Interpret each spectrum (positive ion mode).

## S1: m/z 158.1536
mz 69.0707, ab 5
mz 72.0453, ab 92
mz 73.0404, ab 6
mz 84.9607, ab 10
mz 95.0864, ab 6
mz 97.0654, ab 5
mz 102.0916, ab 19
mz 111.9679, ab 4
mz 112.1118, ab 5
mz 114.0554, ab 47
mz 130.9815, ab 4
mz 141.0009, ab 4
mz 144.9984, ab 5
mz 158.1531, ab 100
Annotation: Ion C9H20NO+, likely [M+H]+ of C9H19NO; structure open. (p = 0.90). It comes off at 233 s. Collision energy 30.
Fragment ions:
  m/z 158.1531 precursor
  m/z 112.1118 C7H14N+
  m/z 102.0916 C5H12NO+
  m/z 95.0864 C7H11+
  m/z 72.0453 C3H6NO+
  m/z 69.0707 C5H9+

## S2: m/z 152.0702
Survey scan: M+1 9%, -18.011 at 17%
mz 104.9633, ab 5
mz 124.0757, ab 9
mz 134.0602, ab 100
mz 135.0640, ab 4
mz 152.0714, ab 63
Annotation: The ion is C8H10NO2+. (p = 1.00). It comes off at 113 s. Collision energy 30.
Fragment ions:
  m/z 152.0714 precursor
  m/z 134.0602 C8H8NO+
  m/z 124.0757 C7H10NO+

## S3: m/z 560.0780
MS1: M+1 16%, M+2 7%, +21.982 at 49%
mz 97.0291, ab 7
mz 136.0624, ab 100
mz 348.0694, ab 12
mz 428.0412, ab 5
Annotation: [M+H]+ of C15H23N5O14P2: Adenosine 5'-diphosphoribose, Nc1ncnc2c1ncn2C1OC(COP(=O)(O)OP(=O)(O)OCC(O)C(O)C(O)C=O)C(O)C1O, or an isomer much like it. Class: Purine nucleotides. (p = 1.00). It comes off at 86 s. Collision energy 30.
Chance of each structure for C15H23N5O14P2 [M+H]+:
  Adenosine 5'-diphosphoribose, Nc1ncnc2c1ncn2C1OC(COP(=O)(O)OP(=O)(O)OCC2OC(O)C(O)C2O)C(O)C1O (0.13)
  none of these (0.87)
Fragment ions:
  m/z 136.0624 C5H6N5+
  m/z 97.0291 C5H5O2+

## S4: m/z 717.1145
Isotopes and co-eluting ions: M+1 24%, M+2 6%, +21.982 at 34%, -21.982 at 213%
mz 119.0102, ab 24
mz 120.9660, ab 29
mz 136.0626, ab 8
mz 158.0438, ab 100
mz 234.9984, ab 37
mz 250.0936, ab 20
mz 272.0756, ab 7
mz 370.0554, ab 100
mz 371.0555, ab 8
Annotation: The ion is C20H28N10NaO14P2+. (p = 0.98). It comes off at 92 s. Collision energy 30.
Fragment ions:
  m/z 136.0626 C5H6N5+
  m/z 119.0102 C5H4NaO2+

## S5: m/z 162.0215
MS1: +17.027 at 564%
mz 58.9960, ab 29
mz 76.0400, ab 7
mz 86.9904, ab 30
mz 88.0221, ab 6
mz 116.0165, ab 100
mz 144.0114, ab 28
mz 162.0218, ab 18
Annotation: The ion is C5H8NO3S+. Class: Carboxylic acids and derivatives. (p = 1.00). It comes off at 101 s. Collision energy 30.
Fragment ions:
  m/z 162.0218 precursor
  m/z 144.0114 C5H6NO2S+
  m/z 116.0165 C4H6NOS+
  m/z 88.0221 C3H6NS+
  m/z 86.9904 C3H3OS+
  m/z 76.0400 C2H6NO2+
  m/z 58.9960 C2H3S+

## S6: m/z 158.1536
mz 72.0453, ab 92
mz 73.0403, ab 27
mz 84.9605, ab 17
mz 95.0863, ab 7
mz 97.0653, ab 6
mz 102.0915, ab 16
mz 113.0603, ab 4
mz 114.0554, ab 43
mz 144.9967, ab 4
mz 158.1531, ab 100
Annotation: Ion C9H20NO+, likely [M+H]+ of C9H19NO; structure open. (p = 0.91). It comes off at 300 s. Collision energy 30.
Fragment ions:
  m/z 158.1531 precursor
  m/z 102.0915 C5H12NO+
  m/z 95.0863 C7H11+
  m/z 72.0453 C3H6NO+

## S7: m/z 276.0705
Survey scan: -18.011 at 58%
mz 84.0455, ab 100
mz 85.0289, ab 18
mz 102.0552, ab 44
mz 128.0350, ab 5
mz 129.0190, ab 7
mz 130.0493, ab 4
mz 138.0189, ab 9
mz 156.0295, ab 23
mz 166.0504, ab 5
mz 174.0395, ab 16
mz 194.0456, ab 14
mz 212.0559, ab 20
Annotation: The ion is C10H14NO8+. Class: Carboxylic acids and derivatives. (p = 1.00). It comes off at 129 s. Collision energy 30.
Fragment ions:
  m/z 212.0559 C9H10NO5+
  m/z 194.0456 C9H8NO4+
  m/z 174.0395 C6H8NO5+
  m/z 166.0504 C8H8NO3+
  m/z 156.0295 C6H6NO4+
  m/z 138.0189 C6H4NO3+
  m/z 129.0190 C5H5O4+
  m/z 128.0350 C5H6NO3+
  m/z 102.0552 C4H8NO2+
  m/z 85.0289 C4H5O2+
  m/z 84.0455 C4H6NO+

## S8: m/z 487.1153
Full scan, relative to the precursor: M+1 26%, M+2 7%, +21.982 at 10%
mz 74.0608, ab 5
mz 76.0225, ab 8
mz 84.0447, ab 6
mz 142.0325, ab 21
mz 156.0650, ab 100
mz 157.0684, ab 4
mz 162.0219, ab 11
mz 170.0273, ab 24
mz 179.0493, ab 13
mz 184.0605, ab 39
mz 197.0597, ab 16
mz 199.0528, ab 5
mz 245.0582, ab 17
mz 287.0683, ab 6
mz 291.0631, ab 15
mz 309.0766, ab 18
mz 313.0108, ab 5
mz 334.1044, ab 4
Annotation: Ion C15H27N4O10S2+, likely [M+H]+ of C15H26N4O10S2; structure open. Class: Carboxylic acids and derivatives. (p = 0.99). It comes off at 118 s. Collision energy 30.
Chance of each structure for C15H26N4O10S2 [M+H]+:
  CC(NC(CCC(=O)NC(CS)C(=O)NCC(=O)O)C(=O)O)C(=O)NCCS(=O)(=O)O (in silico) (0.19)
  none of these (0.81)
Fragment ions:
  m/z 309.0766 C10H17N2O7S+
  m/z 184.0605 C8H10NO4+
  m/z 170.0273 C7H8NO2S+
  m/z 156.0650 C5H8N4O2+•
  m/z 142.0325 C6H8NOS+
  m/z 84.0447 C4H6NO+
  m/z 76.0225 C2H6NS+
  m/z 74.0608 C3H8NO+

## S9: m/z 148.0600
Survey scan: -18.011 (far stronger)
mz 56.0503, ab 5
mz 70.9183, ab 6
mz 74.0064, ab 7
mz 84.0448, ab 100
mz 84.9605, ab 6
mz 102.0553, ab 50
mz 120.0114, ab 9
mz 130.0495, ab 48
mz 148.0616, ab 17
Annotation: The ion is C5H10NO4+. Class: Carboxylic acids and derivatives. May be an in-source fragment. (p = 1.00). It comes off at 122 s. Collision energy 30.
Fragment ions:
  m/z 148.0616 precursor
  m/z 130.0495 C5H8NO3+
  m/z 102.0553 C4H8NO2+
  m/z 84.0448 C4H6NO+
  m/z 56.0503 C3H6N+

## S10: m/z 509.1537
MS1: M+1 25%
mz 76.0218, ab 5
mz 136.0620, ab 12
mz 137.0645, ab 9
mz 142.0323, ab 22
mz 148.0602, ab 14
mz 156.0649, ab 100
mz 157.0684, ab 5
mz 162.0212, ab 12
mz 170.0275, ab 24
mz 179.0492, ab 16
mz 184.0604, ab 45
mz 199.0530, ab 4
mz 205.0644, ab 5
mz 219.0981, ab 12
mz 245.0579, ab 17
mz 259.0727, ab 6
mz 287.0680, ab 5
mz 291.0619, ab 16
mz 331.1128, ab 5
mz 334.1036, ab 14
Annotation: Ion C18H29N4O11S+, likely [M+H]+ of C18H28N4O11S; structure open. Class: Carboxylic acids and derivatives. (p = 0.96). It comes off at 212 s. Collision energy 30.
Fragment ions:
  m/z 334.1036 C15H16N3O6+
  m/z 331.1128 C17H19N2O3S+
  m/z 291.0619 C5H15N4O8S+
  m/z 259.0727 C13H11N2O4+
  m/z 219.0981 C8H15N2O5+
  m/z 205.0644 C7H13N2O3S+
  m/z 184.0604 C8H10NO4+
  m/z 170.0275 C7H8NO2S+
  m/z 156.0649 C5H8N4O2+•
  m/z 148.0602 C5H10NO4+
  m/z 142.0323 C6H8NOS+
  m/z 137.0645 C5H13O2S+
  m/z 76.0218 C2H6NS+

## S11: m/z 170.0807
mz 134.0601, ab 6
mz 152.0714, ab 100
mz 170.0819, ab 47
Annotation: The ion is C8H12NO3+. May be an in-source fragment. (p = 1.00). It comes off at 111 s. Collision energy 30.
Fragment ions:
  m/z 170.0819 precursor
  m/z 152.0714 C8H10NO2+
  m/z 134.0601 C8H8NO+

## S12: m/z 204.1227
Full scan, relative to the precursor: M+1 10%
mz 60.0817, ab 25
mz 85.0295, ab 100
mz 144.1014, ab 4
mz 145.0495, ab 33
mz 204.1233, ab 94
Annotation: Acetylcarnitine, C9H18NO4, [M]+, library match (level 2). SMILES CC(=O)OC(CC(=O)O)C[N+](C)(C)C. It comes off at 92 s. Collision energy 30.
Fragment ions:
  m/z 204.1233 precursor
  m/z 145.0495 C6H9O4+ from *CC(CC(=O)O)OC(C)=O
  m/z 85.0295 C4H5O2+ acylcarnitine marker
  m/z 60.0817 C3H10N+ protonated trimethylamine

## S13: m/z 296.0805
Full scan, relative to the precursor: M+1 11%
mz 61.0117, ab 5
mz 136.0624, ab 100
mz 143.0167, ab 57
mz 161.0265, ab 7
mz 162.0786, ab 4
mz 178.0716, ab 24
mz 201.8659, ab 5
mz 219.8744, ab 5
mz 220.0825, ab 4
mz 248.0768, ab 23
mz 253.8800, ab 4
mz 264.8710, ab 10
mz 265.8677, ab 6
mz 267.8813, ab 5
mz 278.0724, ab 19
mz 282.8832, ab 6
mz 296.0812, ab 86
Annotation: The ion is C11H14N5O3S+. Another ion of the same compound would help confirm this. (p = 0.96). It comes off at 322 s. Collision energy 30.
Fragment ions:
  m/z 296.0812 precursor
  m/z 278.0724 C11H12N5O2S+
  m/z 162.0786 C7H8N5+
  m/z 161.0265 C6H9O3S+
  m/z 143.0167 C6H7O2S+
  m/z 136.0624 C5H6N5+
  m/z 61.0117 C2H5S+

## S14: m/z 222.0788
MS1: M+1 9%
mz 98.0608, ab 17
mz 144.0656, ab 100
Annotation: The ion is C8H16NO4S+. Class: Carboxylic acids and derivatives. (p = 0.97). It comes off at 319 s. Collision energy 30.
Fragment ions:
  m/z 144.0656 C6H10NO3+
  m/z 98.0608 C5H8NO+

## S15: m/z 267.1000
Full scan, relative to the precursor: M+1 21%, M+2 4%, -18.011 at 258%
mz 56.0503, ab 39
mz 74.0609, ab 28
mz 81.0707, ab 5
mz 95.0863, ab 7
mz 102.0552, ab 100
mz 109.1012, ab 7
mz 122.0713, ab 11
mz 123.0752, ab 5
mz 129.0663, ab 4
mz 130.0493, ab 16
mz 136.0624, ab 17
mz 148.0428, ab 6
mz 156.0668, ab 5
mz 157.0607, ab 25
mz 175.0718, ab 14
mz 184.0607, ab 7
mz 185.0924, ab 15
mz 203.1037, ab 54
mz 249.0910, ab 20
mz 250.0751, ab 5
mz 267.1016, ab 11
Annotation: Ion C9H19N2O5S+, likely [M+H]+ of C9H18N2O5S; structure open. (p = 0.81). It comes off at 110 s. Collision energy 30.
Fragment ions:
  m/z 267.1016 precursor
  m/z 250.0751 C9H16NO5S+
  m/z 249.0910 C9H17N2O4S+
  m/z 203.1037 C8H15N2O4+
  m/z 185.0924 C8H13N2O3+
  m/z 184.0607 C8H10NO4+
  m/z 175.0718 C6H11N2O4+
  m/z 157.0607 C6H9N2O3+
  m/z 156.0668 C7H10NO3+
  m/z 148.0428 C5H10NO2S+
  m/z 129.0663 C5H9N2O2+
  m/z 109.1012 C8H13+
  m/z 102.0552 C4H8NO2+
  m/z 95.0863 C7H11+
  m/z 81.0707 C6H9+
  m/z 74.0609 C3H8NO+
  m/z 56.0503 C3H6N+

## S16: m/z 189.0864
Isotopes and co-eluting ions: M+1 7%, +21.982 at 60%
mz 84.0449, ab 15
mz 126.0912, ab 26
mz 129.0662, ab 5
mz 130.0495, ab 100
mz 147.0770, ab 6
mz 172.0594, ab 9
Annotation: The ion is C7H13N2O4+. (p = 1.00). It comes off at 94 s. Collision energy 30.
Fragment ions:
  m/z 147.0770 C5H11N2O3+
  m/z 130.0495 C5H8NO3+
  m/z 129.0662 C5H9N2O2+
  m/z 84.0449 C4H6NO+

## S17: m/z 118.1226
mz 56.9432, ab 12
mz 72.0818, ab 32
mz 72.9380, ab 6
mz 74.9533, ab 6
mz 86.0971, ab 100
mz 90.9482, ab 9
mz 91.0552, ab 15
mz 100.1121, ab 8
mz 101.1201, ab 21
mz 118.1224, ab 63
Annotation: The ion is C6H16NO+. (p = 0.94). It comes off at 127 s. Collision energy 30.
Chance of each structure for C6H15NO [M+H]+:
  N,N-diethylethanamine oxide, CC[N+]([O-])(CC)CC (0.34)
  none of these (0.66)
Fragment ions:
  m/z 118.1224 precursor
  m/z 100.1121 C6H14N+
  m/z 86.0971 C5H12N+
  m/z 72.0818 C4H10N+

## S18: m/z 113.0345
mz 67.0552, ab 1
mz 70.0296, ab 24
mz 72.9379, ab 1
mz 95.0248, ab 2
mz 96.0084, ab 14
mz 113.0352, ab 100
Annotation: Level 2: Uracil | C4H4N2O2 | [M+H]+ | c1c[nH]c(=O)[nH]c1=O. Compound class: Organoheterocyclic compounds / Diazines. It comes off at 123 s. Collision energy 30.
Fragment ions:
  m/z 113.0352 precursor
  m/z 96.0084 C4H2NO2+
  m/z 95.0248 C4H3N2O+
  m/z 70.0296 C3H4NO+

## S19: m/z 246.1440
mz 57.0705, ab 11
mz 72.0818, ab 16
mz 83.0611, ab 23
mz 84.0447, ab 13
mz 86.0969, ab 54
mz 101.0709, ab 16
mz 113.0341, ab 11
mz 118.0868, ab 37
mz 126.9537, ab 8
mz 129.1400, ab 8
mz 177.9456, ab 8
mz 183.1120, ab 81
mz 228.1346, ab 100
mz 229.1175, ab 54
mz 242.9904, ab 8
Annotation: Ion C10H20N3O4+, likely [M+H]+ of C10H19N3O4; structure open. Class: Carboxylic acids and derivatives. (p = 0.96). It comes off at 142 s. Collision energy 30.
Chance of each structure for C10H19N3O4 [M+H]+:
  Glutaminyl-Valine, CC(C)C(NC(=O)C(N)CCC(N)=O)C(=O)O (0.45)
  none of these (0.55)
Fragment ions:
  m/z 228.1346 C10H18N3O3+
  m/z 129.1400 C7H17N2+
  m/z 118.0868 C5H12NO2+
  m/z 113.0341 C4H5N2O2+
  m/z 101.0709 C4H9N2O+
  m/z 86.0969 C5H12N+
  m/z 84.0447 C4H6NO+
  m/z 83.0611 C4H7N2+
  m/z 72.0818 C4H10N+
  m/z 57.0705 C4H9+

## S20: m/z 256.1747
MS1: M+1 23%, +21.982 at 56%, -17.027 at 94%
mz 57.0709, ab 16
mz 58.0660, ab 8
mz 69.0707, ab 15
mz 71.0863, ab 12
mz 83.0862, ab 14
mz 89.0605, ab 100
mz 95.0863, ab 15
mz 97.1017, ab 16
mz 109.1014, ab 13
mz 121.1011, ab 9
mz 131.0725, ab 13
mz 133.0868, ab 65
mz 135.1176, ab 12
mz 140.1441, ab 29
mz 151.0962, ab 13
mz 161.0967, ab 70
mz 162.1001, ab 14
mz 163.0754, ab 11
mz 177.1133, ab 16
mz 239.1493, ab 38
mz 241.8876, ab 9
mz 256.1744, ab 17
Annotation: The ion is C10H26NO6+. (p = 1.00). It comes off at 312 s. Collision energy 30.
Fragment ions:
  m/z 256.1744 precursor
  m/z 239.1493 C10H23O6+
  m/z 177.1133 C8H17O4+
  m/z 151.0962 C6H15O4+
  m/z 133.0868 C6H13O3+
  m/z 121.1011 C9H13+
  m/z 109.1014 C8H13+
  m/z 97.1017 C7H13+
  m/z 95.0863 C7H11+
  m/z 89.0605 C4H9O2+
  m/z 83.0862 C6H11+
  m/z 71.0863 C5H11+
  m/z 69.0707 C5H9+
  m/z 57.0709 C4H9+

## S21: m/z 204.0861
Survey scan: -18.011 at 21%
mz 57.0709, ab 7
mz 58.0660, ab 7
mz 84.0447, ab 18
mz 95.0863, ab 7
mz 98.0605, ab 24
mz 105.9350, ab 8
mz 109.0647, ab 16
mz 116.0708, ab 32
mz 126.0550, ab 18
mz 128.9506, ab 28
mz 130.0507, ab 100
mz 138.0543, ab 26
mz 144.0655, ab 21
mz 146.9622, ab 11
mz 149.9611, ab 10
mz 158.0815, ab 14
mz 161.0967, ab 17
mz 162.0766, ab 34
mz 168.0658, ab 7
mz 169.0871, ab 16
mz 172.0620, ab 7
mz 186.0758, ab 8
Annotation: Ion C8H14NO5+, likely [M+H]+ of C8H13NO5; structure open. Class: Carboxylic acids and derivatives. (p = 0.93). It comes off at 264 s. Collision energy 30.
Fragment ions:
  m/z 186.0758 C8H12NO4+
  m/z 172.0620 C7H10NO4+
  m/z 168.0658 C8H10NO3+
  m/z 162.0766 C6H12NO4+
  m/z 158.0815 C7H12NO3+
  m/z 144.0655 C6H10NO3+
  m/z 130.0507 C5H8NO3+
  m/z 126.0550 C6H8NO2+
  m/z 116.0708 C5H10NO2+
  m/z 109.0647 C7H9O+
  m/z 98.0605 C5H8NO+
  m/z 95.0863 C7H11+
  m/z 84.0447 C4H6NO+
  m/z 58.0660 C3H8N+
  m/z 57.0709 C4H9+

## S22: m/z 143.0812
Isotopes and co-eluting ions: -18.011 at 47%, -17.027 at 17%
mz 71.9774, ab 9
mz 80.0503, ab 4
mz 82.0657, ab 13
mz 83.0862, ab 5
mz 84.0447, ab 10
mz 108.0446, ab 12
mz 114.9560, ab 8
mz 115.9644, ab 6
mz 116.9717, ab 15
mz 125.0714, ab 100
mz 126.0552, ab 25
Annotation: Ion C6H11N2O2+, likely [M+H]+ of C6H10N2O2; structure open. (p = 0.85). It comes off at 146 s. Collision energy 30.
Fragment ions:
  m/z 126.0552 C6H8NO2+
  m/z 125.0714 C6H9N2O+
  m/z 108.0446 C6H6NO+
  m/z 84.0447 C4H6NO+
  m/z 82.0657 C5H8N+
  m/z 80.0503 C5H6N+

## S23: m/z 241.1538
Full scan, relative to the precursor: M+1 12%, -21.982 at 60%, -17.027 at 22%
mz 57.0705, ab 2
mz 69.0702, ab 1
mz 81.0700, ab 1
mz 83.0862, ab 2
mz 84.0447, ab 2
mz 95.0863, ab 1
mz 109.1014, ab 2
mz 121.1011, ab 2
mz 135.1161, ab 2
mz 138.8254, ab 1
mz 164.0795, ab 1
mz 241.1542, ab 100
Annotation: The ion is C12H21N2O3+. (p = 0.98). It comes off at 142 s. Collision energy 30.
Chance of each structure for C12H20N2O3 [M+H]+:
  Hexethal, CCCCCCC1(CC)C(=O)N=C(O)NC1=O (0.18)
  none of these (0.82)
Fragment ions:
  m/z 241.1542 precursor
  m/z 121.1011 C9H13+
  m/z 109.1014 C8H13+
  m/z 95.0863 C7H11+
  m/z 84.0447 C4H6NO+
  m/z 83.0862 C6H11+
  m/z 81.0700 C6H9+
  m/z 69.0702 C5H9+
  m/z 57.0705 C4H9+

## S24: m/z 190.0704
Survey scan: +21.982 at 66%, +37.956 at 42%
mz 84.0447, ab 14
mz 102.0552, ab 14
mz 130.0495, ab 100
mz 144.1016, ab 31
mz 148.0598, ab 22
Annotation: The ion is C7H12NO5+. Class: Carboxylic acids and derivatives. Another ion of the same compound would help confirm this. (p = 0.98). It comes off at 120 s. Collision energy 30.
Fragment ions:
  m/z 130.0495 C5H8NO3+
  m/z 102.0552 C4H8NO2+
  m/z 84.0447 C4H6NO+

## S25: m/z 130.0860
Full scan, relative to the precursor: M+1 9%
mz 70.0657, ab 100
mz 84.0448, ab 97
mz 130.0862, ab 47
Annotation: The ion is C6H12NO2+. May be an in-source fragment. (p = 0.99). It comes off at 99 s. Collision energy 30.
Fragment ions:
  m/z 130.0862 precursor
  m/z 84.0448 C4H6NO+
  m/z 70.0657 C4H8N+

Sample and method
Source: Homo sapiens
MS platform: Agilent 6545 QTOF
Extract: 80% methanol
Genotype: control (empty vector)
Material: breast cancer cells
Strain: MDA-MB-231
This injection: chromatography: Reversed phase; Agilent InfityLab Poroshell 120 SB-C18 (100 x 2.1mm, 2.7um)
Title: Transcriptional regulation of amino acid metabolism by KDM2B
